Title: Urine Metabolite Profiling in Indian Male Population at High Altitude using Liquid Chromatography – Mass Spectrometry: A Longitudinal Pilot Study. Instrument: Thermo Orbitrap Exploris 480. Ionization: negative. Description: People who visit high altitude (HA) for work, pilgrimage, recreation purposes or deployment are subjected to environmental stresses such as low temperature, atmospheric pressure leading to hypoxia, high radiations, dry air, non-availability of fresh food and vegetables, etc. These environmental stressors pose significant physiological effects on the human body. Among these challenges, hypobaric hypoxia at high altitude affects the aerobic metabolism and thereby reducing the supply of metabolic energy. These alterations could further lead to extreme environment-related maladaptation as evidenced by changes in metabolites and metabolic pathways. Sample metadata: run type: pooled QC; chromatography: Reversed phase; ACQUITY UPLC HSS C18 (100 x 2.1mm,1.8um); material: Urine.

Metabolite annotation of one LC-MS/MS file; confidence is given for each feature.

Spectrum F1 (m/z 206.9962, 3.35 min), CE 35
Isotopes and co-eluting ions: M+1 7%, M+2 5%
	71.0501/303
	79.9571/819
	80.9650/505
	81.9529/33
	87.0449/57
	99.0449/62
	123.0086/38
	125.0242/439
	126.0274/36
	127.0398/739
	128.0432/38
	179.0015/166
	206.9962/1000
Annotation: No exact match. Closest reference: Dobesilic acid, O=S(=O)(O)c1cc(O)ccc1O ([M-H]- 188.9863), shifted by +18.0106 (+H2O). Ion formula C6H7O6S-. The formula is firmer than the structure.
Peak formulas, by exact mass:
80.9650: HO3S- (C6H6O3 lost)
87.0449: C4H7O2- (C2O4S lost)
125.0242: C6H5O3- (H2O3S lost)
127.0398: C6H7O3- (SO3 lost)
206.9962: C6H7O6S- precursor

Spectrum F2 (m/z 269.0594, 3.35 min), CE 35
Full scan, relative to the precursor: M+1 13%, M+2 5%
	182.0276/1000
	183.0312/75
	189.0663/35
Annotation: Ion C11H13N2O4S-, likely [M-H]- of C11H14N2O4S; structure open. Confidence 0.99.
Possible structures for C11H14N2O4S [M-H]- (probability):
3-(Cystein-S-yl)paracetamol, CC(=O)Nc1ccc(O)c(SCC(N)C(=O)O)c1, p=47%
none of these, p=53%
Peak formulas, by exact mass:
182.0276: C8H8NO2S- (C3H5NO2 lost)

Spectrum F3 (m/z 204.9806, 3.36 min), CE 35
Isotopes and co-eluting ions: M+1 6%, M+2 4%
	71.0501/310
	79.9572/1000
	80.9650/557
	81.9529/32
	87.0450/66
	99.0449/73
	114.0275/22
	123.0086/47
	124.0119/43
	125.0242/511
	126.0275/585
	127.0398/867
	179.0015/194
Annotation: Ion C6H5O6S-, likely [M-H]- of C6H6O6S; structure open. Likely class: Organic sulfuric acids and derivatives. Confidence 0.98.
Peak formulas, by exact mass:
80.9650: HO3S- (C6H4O3 lost)
125.0242: C6H5O3- (SO3 lost)
